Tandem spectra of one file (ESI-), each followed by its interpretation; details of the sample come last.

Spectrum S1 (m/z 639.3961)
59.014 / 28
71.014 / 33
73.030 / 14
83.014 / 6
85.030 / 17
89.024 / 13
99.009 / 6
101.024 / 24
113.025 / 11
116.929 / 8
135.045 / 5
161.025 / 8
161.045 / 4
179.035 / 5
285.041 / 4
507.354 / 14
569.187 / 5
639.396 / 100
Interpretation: Composition C31H59O13-; not identified further. Estimated probability 0.97. CE 27.5.
Assigned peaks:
m/z 639.396 C31H59O13- (precursor)
m/z 507.354 C26H51O9- (C5H8O4 lost)
m/z 179.035 C9H7O4-
m/z 161.045 C6H9O5-
m/z 161.025 C9H5O3-
m/z 135.045 C8H7O2-
m/z 113.025 C5H5O3-
m/z 101.024 C4H5O3-
m/z 99.009 C4H3O3-
m/z 89.024 C3H5O3-
m/z 85.030 C4H5O2-
m/z 83.014 C4H3O2-
m/z 73.030 C3H5O2-
m/z 71.014 C3H3O2-
m/z 59.014 C2H3O2-

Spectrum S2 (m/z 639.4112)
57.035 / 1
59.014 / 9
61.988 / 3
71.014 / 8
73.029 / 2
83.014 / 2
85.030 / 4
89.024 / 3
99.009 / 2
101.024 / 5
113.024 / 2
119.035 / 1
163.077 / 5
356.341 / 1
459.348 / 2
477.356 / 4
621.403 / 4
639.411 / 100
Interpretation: Ion formula probably C35H59O10-. Estimated probability 0.78. CE 27.5.
Assigned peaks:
m/z 639.411 C35H59O10- (precursor)
m/z 621.403 C35H57O9- (H2O lost)
m/z 459.348 C29H47O4- (C6H12O6 lost)
m/z 163.077 C10H11O2-
m/z 119.035 C4H7O4-
m/z 113.024 C5H5O3-
m/z 101.024 C4H5O3-
m/z 99.009 C4H3O3-
m/z 89.024 C3H5O3-
m/z 85.030 C4H5O2-
m/z 83.014 C4H3O2-
m/z 73.029 C3H5O2-
m/z 71.014 C3H3O2-
m/z 59.014 C2H3O2-
m/z 57.035 C3H5O-

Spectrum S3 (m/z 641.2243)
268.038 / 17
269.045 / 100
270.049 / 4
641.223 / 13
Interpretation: C33H37O13-; most likely C33H38O13 as [M-H]-. No structure assigned. Estimated probability 0.90. CE 27.5.
Assigned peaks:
m/z 641.223 C33H37O13- (precursor)
m/z 269.045 C15H9O5-
m/z 268.038 C15H8O5-•

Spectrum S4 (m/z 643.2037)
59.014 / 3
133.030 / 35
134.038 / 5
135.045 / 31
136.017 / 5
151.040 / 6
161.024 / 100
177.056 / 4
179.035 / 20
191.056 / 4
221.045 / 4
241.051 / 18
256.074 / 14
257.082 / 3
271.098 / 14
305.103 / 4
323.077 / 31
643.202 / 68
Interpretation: C32H35O14-; most likely C32H36O14 as [M-H]-. No structure assigned. Estimated probability 0.98. CE 27.5.
Assigned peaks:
m/z 643.202 C32H35O14- (precursor)
m/z 323.077 C15H15O8-
m/z 271.098 C16H15O4-
m/z 256.074 C15H12O4-•
m/z 241.051 C14H9O4-
m/z 179.035 C9H7O4-
m/z 177.056 C10H9O3-
m/z 161.024 C9H5O3-
m/z 151.040 C8H7O3-
m/z 135.045 C8H7O2-
m/z 133.030 C8H5O2-

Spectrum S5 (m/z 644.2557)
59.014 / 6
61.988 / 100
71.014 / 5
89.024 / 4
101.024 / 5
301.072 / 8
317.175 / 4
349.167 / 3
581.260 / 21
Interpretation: Level 4: C29H42NO15-. CE 27.5.
Assigned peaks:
m/z 301.072 C16H13O6-
m/z 101.024 C4H5O3-
m/z 71.014 C3H3O2-
m/z 59.014 C2H3O2-

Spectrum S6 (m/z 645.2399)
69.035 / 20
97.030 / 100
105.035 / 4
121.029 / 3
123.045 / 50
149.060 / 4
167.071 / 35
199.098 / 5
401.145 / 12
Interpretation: Composition C29H41O16-; not identified further. Estimated probability 0.93. CE 27.5.
Assigned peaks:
m/z 401.145 C18H25O10-
m/z 199.098 C10H15O4-
m/z 167.071 C9H11O3-
m/z 123.045 C7H7O2-
m/z 105.035 C7H5O-
m/z 97.030 C5H5O2-
m/z 69.035 C4H5O-

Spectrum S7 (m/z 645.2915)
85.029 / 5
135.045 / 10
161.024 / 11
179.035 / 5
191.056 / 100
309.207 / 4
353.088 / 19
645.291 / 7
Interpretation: Ion formula probably C34H45O12-. Estimated probability 0.51. CE 27.5.
Assigned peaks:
m/z 645.291 C34H45O12- (precursor)
m/z 353.088 C16H17O9-
m/z 309.207 C18H29O4-
m/z 191.056 C7H11O6-
m/z 179.035 C9H7O4-
m/z 161.024 C9H5O3-
m/z 135.045 C8H7O2-
m/z 85.029 C4H5O2-

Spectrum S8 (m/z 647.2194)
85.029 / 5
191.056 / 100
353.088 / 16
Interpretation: Ion formula probably C28H39O17-. Estimated probability 0.83. CE 27.5.
Assigned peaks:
m/z 353.088 C16H17O9-
m/z 191.056 C7H11O6-
m/z 85.029 C4H5O2-

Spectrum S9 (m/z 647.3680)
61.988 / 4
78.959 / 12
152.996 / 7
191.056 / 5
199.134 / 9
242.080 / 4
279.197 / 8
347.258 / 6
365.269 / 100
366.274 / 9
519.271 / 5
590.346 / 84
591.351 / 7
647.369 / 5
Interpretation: Unknown. CE 27.5.

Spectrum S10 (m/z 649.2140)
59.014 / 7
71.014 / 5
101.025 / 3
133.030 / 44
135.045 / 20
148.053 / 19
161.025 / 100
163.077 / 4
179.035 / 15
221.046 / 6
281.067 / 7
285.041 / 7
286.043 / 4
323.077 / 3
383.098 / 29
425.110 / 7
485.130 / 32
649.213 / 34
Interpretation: C31H37O15-; most likely C31H38O15 as [M-H]-. No structure assigned. Class: Organooxygen compounds. Estimated probability 1.00. CE 27.5.
Assigned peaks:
m/z 649.213 C31H37O15- (precursor)
m/z 485.130 C21H25O13- (C10H12O2 lost)
m/z 425.110 C19H21O11-
m/z 383.098 C17H19O10-
m/z 285.041 C15H9O6-
m/z 281.067 C13H13O7-
m/z 221.046 C11H9O5-
m/z 179.035 C9H7O4-
m/z 163.077 C10H11O2-
m/z 161.025 C9H5O3-
m/z 148.053 C9H8O2-•
m/z 135.045 C8H7O2-
m/z 133.030 C8H5O2-
m/z 71.014 C3H3O2-
m/z 59.014 C2H3O2-

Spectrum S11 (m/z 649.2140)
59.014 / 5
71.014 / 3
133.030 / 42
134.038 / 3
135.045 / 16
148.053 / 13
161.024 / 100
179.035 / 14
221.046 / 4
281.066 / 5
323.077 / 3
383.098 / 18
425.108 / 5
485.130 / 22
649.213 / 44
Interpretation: C31H37O15-; most likely C31H38O15 as [M-H]-. No structure assigned. Estimated probability 1.00. CE 27.5.
Assigned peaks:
m/z 649.213 C31H37O15- (precursor)
m/z 485.130 C21H25O13- (C10H12O2 lost)
m/z 383.098 C17H19O10-
m/z 281.066 C13H13O7-
m/z 221.046 C11H9O5-
m/z 179.035 C9H7O4-
m/z 161.024 C9H5O3-
m/z 148.053 C9H8O2-•
m/z 135.045 C8H7O2-
m/z 133.030 C8H5O2-
m/z 59.014 C2H3O2-

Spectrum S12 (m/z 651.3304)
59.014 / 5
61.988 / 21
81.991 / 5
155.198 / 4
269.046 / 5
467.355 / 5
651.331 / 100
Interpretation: Unknown. CE 27.5.
